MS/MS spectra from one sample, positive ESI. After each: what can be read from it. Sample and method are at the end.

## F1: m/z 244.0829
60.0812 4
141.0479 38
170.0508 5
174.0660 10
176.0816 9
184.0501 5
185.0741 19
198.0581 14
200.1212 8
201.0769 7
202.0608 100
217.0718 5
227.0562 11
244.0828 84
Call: C11H10N5O2+; most likely C11H9N5O2 as [M+H]+. No structure assigned. Observed at 23 s.

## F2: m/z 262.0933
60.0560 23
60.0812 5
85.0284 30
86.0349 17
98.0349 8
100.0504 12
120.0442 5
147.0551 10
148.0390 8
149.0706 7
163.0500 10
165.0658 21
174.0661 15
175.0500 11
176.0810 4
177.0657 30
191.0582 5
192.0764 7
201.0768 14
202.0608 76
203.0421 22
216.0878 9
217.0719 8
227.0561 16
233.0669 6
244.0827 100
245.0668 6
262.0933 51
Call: C11H12N5O3+; most likely C11H11N5O3 as [M+H]+. No structure assigned. Observed at 25 s.

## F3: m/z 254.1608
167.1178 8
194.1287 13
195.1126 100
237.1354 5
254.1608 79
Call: Composition C11H20N5O2+; not identified further. Class: Carboxylic acids and derivatives. Observed at 25 s.

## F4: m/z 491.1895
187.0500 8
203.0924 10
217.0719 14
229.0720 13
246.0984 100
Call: Composition C22H23N10O4+; not identified further. Observed at 27 s.

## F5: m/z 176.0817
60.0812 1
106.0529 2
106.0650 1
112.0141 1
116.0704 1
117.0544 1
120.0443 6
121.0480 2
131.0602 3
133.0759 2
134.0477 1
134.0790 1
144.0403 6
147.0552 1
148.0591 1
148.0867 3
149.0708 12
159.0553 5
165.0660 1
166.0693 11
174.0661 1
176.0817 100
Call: Composition C9H10N3O+; not identified further. Observed at 27 s.

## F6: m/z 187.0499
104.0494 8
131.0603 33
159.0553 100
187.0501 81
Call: Composition C10H7N2O2+; not identified further. Observed at 27 s.

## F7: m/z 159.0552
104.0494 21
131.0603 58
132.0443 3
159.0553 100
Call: Composition C9H7N2O+; not identified further. Observed at 28 s.

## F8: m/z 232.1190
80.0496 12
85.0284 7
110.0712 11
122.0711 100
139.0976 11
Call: Composition C11H14N5O+; not identified further. Class: Carboxylic acids and derivatives. Observed at 28 s.

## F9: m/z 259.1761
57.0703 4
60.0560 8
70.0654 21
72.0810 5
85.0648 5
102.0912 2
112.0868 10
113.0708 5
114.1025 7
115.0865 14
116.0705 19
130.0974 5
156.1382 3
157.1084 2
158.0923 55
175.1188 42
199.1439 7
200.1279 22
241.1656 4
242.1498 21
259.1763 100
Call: C11H22N4O3, seen as [M+H]+. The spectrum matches Arg-C5:0, CCCCC(=O)NC(CCCN=C(N)N)C(=O)O (MSI level 2). Observed at 29 s.

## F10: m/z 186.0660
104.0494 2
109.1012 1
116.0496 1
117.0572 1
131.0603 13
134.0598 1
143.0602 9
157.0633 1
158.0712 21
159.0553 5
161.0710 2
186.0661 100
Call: Fragments: 158.0712 C9H8N3+, 131.0603 C8H7N2+. Composition C10H8N3O+; not identified further. Observed at 31 s.

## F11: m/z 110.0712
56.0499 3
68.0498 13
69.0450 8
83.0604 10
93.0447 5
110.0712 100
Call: Composition C5H8N3+; not identified further. May be an in-source fragment. Observed at 31 s.

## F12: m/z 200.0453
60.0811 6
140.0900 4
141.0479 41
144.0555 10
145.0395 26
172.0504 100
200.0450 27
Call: C10H6N3O2+; most likely C10H5N3O2 as [M+H]+. No structure assigned. Observed at 32 s.

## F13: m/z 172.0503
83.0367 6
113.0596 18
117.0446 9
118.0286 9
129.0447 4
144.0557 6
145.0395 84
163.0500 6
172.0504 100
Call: Composition C9H6N3O+; not identified further. Observed at 33 s.

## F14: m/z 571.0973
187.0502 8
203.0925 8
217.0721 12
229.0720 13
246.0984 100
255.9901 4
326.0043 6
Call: Not annotated. Observed at 34 s.

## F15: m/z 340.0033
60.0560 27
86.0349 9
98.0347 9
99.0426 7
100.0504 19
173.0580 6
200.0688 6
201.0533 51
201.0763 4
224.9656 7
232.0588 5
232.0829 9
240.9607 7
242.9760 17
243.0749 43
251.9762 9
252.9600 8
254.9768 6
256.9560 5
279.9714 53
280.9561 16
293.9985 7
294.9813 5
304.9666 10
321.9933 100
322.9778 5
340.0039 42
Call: C11H11BrN5O3+; most likely C11H10BrN5O3 as [M+H]+. No structure assigned. Observed at 35 s.

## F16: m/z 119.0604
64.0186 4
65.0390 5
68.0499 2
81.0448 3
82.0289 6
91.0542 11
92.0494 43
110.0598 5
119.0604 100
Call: C7H7N2+; most likely C7H6N2 as [M+H]+. No structure assigned. Observed at 35 s.
Possible structures for C7H6N2 [M+H]+ (probability): 7-Azaindole, c1cnc2[nH]ccc2c1 (14%); Indazole, c1ccc2[nH]ncc2c1 (8%); none of these (78%)

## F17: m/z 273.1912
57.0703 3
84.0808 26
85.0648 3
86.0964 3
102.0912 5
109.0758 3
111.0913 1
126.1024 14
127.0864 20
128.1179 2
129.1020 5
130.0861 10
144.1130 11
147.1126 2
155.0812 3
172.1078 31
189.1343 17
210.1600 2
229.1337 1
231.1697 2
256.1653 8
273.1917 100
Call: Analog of Arg-C5:0 (CCCCC(=O)NC(CCCN=C(N)N)C(=O)O); mass difference +14.0157, +CH2. 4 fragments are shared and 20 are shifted. Ion C12H25N4O3+, neutral C12H24N4O3. Probably one more CH2 (methylated form or homolog); the site is not known. The formula is firmer than the structure. Observed at 38 s.

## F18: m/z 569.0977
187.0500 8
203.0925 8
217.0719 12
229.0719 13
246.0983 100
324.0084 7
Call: Unassigned. Observed at 38 s.

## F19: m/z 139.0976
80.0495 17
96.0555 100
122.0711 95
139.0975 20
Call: C6H11N4+; most likely C6H10N4 as [M+H]+. No structure assigned. Observed at 39 s.

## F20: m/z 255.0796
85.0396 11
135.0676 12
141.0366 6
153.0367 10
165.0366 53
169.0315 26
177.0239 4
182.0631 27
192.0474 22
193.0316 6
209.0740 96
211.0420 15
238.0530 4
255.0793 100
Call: Fragment formulas: 209.0740 C10H13N2OS+, 182.0631 C9H12NOS+, 165.0366 C9H9OS+. C11H15N2O3S+; most likely C11H14N2O3S as [M+H]+. No structure assigned. Class: Carboxylic acids and derivatives. Observed at 39 s.
Possible structures for C11H14N2O3S [M+H]+ (probability): CSc1cc(CC(N=CN)C(=O)O)ccc1O (in silico) (11%); none of these (89%)

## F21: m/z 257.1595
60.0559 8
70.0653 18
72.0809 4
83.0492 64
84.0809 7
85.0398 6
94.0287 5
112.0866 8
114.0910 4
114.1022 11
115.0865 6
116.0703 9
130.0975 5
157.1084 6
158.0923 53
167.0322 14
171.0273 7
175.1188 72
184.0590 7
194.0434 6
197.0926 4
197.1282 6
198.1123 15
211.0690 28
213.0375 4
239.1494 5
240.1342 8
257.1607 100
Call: Main product ions: 175.1188 C6H15N4O2+, 83.0492 C5H7O+. C11H21N4O3+; most likely C11H20N4O3 as [M+H]+. No structure assigned. Class: Carboxylic acids and derivatives. Observed at 40 s.

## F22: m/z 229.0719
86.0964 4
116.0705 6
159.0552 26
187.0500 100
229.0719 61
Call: C11H9N4O2+; most likely C11H8N4O2 as [M+H]+. No structure assigned. Observed at 40 s.

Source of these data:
Source given for the study: environmental samples
MS platform: Q Exactive
Method: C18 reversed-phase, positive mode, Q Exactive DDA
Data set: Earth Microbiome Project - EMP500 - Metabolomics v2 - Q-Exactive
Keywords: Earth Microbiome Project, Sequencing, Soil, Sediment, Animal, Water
